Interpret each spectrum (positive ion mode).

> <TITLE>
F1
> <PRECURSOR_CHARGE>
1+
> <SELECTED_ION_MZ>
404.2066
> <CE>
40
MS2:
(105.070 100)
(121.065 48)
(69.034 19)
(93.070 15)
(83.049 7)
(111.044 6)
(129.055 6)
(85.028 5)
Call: Ion C22H30NO6+, likely [M+NH4]+ of C22H26O6; structure open. (p = 0.98). Eluted at 2.8 min.
Peak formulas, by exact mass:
- m/z 129.055 C6H9O3+
- m/z 121.065 C8H9O+
- m/z 111.044 C6H7O2+
- m/z 105.070 C8H9+
- m/z 93.070 C7H9+
- m/z 85.028 C4H5O2+
- m/z 83.049 C5H7O+
- m/z 69.034 C4H5O+
Chance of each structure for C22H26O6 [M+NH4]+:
- Cc1ccc(C2OC3COC(c4ccc(C)cc4)OC3C(C(O)CO)O2)cc1 0.41
- Cc1ccc(C2OCC(C(O)C(O)C3COC(c4ccc(C)cc4)O3)O2)cc1 0.09
- Cc1ccccc1C1OC2COC(c3ccccc3C)OC2C(C(O)CO)O1 0.04
- Cc1ccc(C2OCC(C3OC(c4ccc(C)cc4)OC3C(O)CO)O2)cc1 0.03
- other 0.43

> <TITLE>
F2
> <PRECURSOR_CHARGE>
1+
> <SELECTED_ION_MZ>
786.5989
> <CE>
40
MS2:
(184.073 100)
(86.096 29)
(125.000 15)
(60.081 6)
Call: Fragments are those of a phosphatidylcholine. Mass fits PC 36:2, C44H84NO8P, as [M+H]+. Eluted at 3.7 min.
Peak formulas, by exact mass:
- m/z 184.073 C5H15NO4P+
- m/z 125.000 C2H6O4P+
- m/z 86.096 C5H12N+
- m/z 60.081 C3H10N+

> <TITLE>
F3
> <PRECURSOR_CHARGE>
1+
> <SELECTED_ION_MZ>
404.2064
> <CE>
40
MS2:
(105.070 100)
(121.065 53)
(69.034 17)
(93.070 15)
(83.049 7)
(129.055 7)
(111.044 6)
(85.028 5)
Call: Ion C22H30NO6+, likely [M+NH4]+ of C22H26O6; structure open. (p = 0.98). Eluted at 2.1 min.
Peak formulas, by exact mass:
- m/z 129.055 C6H9O3+
- m/z 121.065 C8H9O+
- m/z 111.044 C6H7O2+
- m/z 105.070 C8H9+
- m/z 93.070 C7H9+
- m/z 85.028 C4H5O2+
- m/z 83.049 C5H7O+
- m/z 69.034 C4H5O+
Chance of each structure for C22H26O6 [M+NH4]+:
- Cc1ccc(C2OC3COC(c4ccc(C)cc4)OC3C(C(O)CO)O2)cc1 0.29
- Cc1ccc(C2OCC(C(O)C(O)C3COC(c4ccc(C)cc4)O3)O2)cc1 0.09
- Cc1ccccc1C1OC2COC(c3ccccc3C)OC2C(C(O)CO)O1 0.04
- Cc1ccc(C2OCC(C3OC(c4ccc(C)cc4)OC3C(O)CO)O2)cc1 0.03
- other 0.55

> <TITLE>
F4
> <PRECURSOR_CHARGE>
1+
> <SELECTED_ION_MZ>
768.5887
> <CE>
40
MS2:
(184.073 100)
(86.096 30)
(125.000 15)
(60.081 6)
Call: Level 3: PC O-36:4 | C44H82NO7P | [M+H]+. Sum composition; the individual chains are not resolved. Eluted at 3.6 min.
Peak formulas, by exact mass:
- m/z 184.073 C5H15NO4P+
- m/z 125.000 C2H6O4P+
- m/z 86.096 C5H12N+
- m/z 60.081 C3H10N+

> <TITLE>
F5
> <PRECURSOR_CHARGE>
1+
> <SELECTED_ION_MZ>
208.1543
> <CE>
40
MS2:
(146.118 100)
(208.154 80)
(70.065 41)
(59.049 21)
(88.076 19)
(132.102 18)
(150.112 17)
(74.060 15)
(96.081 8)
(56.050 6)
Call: The ion is C9H22NO4+. (p = 1.00). Eluted at 5.4 min.
Peak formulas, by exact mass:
- m/z 208.154 C9H22NO4+ (precursor)
- m/z 150.112 C6H16NO3+
- m/z 146.118 C7H16NO2+
- m/z 132.102 C6H14NO2+
- m/z 96.081 C6H10N+
- m/z 88.076 C4H10NO+
- m/z 74.060 C3H8NO+
- m/z 70.065 C4H8N+
- m/z 59.049 C3H7O+
- m/z 56.050 C3H6N+

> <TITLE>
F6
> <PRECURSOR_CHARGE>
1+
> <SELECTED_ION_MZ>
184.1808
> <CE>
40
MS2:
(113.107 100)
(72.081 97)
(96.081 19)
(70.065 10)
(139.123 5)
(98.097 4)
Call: The ion is C10H22N3+. (p = 1.00). Eluted at 0.2 min.
Peak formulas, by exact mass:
- m/z 139.123 C8H15N2+
- m/z 113.107 C6H13N2+
- m/z 98.097 C6H12N+
- m/z 96.081 C6H10N+
- m/z 72.081 C4H10N+
- m/z 70.065 C4H8N+

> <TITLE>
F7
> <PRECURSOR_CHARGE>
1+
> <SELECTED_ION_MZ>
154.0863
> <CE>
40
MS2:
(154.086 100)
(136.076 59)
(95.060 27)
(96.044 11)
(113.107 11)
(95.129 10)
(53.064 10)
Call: The ion is C8H12NO2+. (p = 0.99). Eluted at 4.4 min.
Peak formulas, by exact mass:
- m/z 154.086 C8H12NO2+ (precursor)
- m/z 136.076 C8H10NO+
- m/z 96.044 C5H6NO+
Chance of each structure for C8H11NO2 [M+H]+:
- 4-Deoxypyridoxine, Cc1ncc(CO)c(C)c1O 0.08
- Dopamine, NCCc1ccc(O)c(O)c1 0.08
- other 0.84

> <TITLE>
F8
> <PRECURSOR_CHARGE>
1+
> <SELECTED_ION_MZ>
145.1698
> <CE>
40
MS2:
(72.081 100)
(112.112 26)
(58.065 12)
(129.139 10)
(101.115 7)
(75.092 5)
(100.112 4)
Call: The ion is C8H21N2+. Likely class: Organonitrogen compounds. (p = 1.00). Eluted at 0.1 min.
Peak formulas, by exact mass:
- m/z 129.139 C7H17N2+
- m/z 100.112 C6H14N+
- m/z 75.092 C3H11N2+
- m/z 72.081 C4H10N+
- m/z 58.065 C3H8N+

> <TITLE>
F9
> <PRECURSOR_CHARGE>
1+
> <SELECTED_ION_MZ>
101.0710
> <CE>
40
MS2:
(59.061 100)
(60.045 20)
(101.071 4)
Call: Ion C4H9N2O+, likely [M+H]+ of C4H8N2O; structure open. Likely class: Carboxylic acids and derivatives. (p = 0.98). Eluted at 1.4 min.
Peak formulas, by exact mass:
- m/z 101.071 C4H9N2O+ (precursor)
- m/z 60.045 C2H6NO+
- m/z 59.061 C2H7N2+
Chance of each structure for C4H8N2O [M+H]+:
- N-(methyliminomethyl)acetamide, CN=CNC(C)=O 0.08
- N-(1-aminoethylidene)acetamide, CC(=O)N=C(C)N 0.06
- other 0.86

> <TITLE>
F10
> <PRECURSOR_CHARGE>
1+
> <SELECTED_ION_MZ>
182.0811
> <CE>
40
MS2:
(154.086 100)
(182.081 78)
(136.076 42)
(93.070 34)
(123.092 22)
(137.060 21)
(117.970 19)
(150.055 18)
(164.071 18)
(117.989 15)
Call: The ion is C9H12NO3+. (p = 0.98). Eluted at 4.8 min.
Peak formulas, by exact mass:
- m/z 182.081 C9H12NO3+ (precursor)
- m/z 164.071 C9H10NO2+
- m/z 154.086 C8H12NO2+
- m/z 150.055 C8H8NO2+
- m/z 137.060 C8H9O2+
- m/z 136.076 C8H10NO+
- m/z 93.070 C7H9+

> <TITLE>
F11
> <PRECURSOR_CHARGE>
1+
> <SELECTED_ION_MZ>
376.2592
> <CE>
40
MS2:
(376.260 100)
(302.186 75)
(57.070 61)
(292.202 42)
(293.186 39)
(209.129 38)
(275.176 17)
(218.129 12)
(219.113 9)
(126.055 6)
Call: The ion is C21H34N3O3+. Likely class: Benzene and substituted derivatives. (p = 0.97). Eluted at 3.1 min.
Peak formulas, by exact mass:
- m/z 376.260 C21H34N3O3+ (precursor)
- m/z 302.186 C17H24N3O2+
- m/z 293.186 C16H25N2O3+
- m/z 292.202 C16H26N3O2+
- m/z 275.176 C16H23N2O2+
- m/z 219.113 C12H15N2O2+
- m/z 218.129 C12H16N3O+
- m/z 209.129 C11H17N2O2+
- m/z 126.055 C6H8NO2+
- m/z 57.070 C4H9+

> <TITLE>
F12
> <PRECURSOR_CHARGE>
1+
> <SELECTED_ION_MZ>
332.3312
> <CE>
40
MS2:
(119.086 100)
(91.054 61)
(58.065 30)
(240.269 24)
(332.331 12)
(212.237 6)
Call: Best ion formula, uncertain: C23H42N+. (p = 0.79). Eluted at 3.8 min.
Peak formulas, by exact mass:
- m/z 332.331 C23H42N+ (precursor)
- m/z 240.269 C16H34N+
- m/z 212.237 C14H30N+
- m/z 119.086 C9H11+
- m/z 91.054 C7H7+
- m/z 58.065 C3H8N+

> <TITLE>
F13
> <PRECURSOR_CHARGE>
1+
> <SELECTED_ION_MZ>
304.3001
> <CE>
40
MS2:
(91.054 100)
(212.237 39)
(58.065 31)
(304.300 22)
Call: The ion is C21H38N+. Likely class: Benzene and substituted derivatives. (p = 1.00). Eluted at 3.8 min.
Peak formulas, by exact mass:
- m/z 304.300 C21H38N+ (precursor)
- m/z 212.237 C14H30N+
- m/z 91.054 C7H7+
- m/z 58.065 C3H8N+

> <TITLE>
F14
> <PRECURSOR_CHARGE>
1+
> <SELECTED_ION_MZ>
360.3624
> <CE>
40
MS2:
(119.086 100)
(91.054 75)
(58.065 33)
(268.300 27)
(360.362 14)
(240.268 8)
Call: Ion C25H46N+, likely [M]+ of C25H46N; structure open. Likely class: Benzene and substituted derivatives. (p = 0.97). Eluted at 3.8 min.
Peak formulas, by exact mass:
- m/z 360.362 C25H46N+ (precursor)
- m/z 268.300 C18H38N+
- m/z 240.268 C16H34N+
- m/z 119.086 C9H11+
- m/z 91.054 C7H7+
- m/z 58.065 C3H8N+
Chance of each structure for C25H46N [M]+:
- (4-ethylphenyl)methyl-dimethyl-tetradecylazanium, CCCCCCCCCCCCCC[N+](C)(C)Cc1ccc(CC)cc1 0.49
- Cetalkonium, CCCCCCCCCCCCCCCC[N+](C)(C)Cc1ccccc1 0.13
- other 0.38

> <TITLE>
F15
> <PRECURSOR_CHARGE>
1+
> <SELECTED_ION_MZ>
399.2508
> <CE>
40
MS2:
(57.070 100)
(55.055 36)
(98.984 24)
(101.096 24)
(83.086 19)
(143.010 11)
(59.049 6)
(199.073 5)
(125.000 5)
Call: [M+H]+ of Tri(butoxyethyl)phosphate (C18H39O7P); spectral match. CCCCOCCOP(=O)(OCCOCCCC)OCCOCCCC. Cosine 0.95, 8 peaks. Eluted at 3.0 min.
Peak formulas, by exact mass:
- m/z 199.073 C6H16O5P+
- m/z 143.010 C2H8O5P+
- m/z 125.000 C2H6O4P+
- m/z 101.096 C6H13O+ (*CCOCCCC)
- m/z 98.984 H4O4P+
- m/z 83.086 C6H11+
- m/z 59.049 C3H7O+
- m/z 57.070 C4H9+ (*CCCC)
- m/z 55.055 C4H7+

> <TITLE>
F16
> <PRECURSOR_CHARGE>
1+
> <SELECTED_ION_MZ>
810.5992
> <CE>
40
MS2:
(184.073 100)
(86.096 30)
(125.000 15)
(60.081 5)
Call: PC 38:4, C46H84NO8P, [M+H]+; phosphatidylcholine by its class-specific fragments. Eluted at 3.6 min.
Peak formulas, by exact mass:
- m/z 184.073 C5H15NO4P+
- m/z 125.000 C2H6O4P+
- m/z 86.096 C5H12N+
- m/z 60.081 C3H10N+

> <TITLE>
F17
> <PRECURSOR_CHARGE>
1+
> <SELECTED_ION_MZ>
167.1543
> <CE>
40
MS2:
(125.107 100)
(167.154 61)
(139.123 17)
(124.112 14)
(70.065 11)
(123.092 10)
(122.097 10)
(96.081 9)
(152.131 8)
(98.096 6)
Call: The ion is C10H19N2+. (p = 1.00). Eluted at 0.2 min.
Peak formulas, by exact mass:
- m/z 167.154 C10H19N2+ (precursor)
- m/z 139.123 C8H15N2+
- m/z 125.107 C7H13N2+
- m/z 124.112 C8H14N+
- m/z 123.092 C7H11N2+
- m/z 122.097 C8H12N+
- m/z 98.096 C6H12N+
- m/z 96.081 C6H10N+
- m/z 70.065 C4H8N+

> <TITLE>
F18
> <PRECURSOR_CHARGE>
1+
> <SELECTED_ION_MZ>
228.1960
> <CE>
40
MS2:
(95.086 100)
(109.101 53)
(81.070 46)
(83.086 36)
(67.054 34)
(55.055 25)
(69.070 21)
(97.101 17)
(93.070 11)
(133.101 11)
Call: The ion is C13H26NO2+. Likely class: Fatty Acyls. (p = 1.00). Eluted at 3.0 min.
Peak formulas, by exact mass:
- m/z 133.101 C10H13+
- m/z 109.101 C8H13+
- m/z 97.101 C7H13+
- m/z 95.086 C7H11+
- m/z 93.070 C7H9+
- m/z 83.086 C6H11+
- m/z 81.070 C6H9+
- m/z 69.070 C5H9+
- m/z 67.054 C5H7+
- m/z 55.055 C4H7+

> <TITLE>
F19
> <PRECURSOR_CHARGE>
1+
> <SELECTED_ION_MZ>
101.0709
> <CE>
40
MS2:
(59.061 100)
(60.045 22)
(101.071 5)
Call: Ion C4H9N2O+, likely [M+H]+ of C4H8N2O; structure open. (p = 0.98). Eluted at 0.6 min.
Peak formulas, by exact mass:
- m/z 101.071 C4H9N2O+ (precursor)
- m/z 60.045 C2H6NO+
- m/z 59.061 C2H7N2+
Chance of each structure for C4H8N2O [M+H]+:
- N-(methyliminomethyl)acetamide, CN=CNC(C)=O 0.08
- N-(1-aminoethylidene)acetamide, CC(=O)N=C(C)N 0.06
- other 0.86

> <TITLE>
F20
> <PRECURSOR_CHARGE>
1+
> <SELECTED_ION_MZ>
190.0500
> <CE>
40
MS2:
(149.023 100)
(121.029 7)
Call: Best ion formula, uncertain: C10H8NO3+. (p = 0.66). Eluted at 2.9 min.
Peak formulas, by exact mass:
- m/z 149.023 C8H5O3+
- m/z 121.029 C7H5O2+

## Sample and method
Organism: Mus musculus
MS platform: Thermo Q Exactive Plus Orbitrap
Study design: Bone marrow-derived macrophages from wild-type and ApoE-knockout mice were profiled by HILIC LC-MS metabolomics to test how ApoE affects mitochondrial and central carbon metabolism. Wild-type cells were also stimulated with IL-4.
Material: bone marrow-derived macrophages
Treatment: untreated
Genotype: wild type
Sample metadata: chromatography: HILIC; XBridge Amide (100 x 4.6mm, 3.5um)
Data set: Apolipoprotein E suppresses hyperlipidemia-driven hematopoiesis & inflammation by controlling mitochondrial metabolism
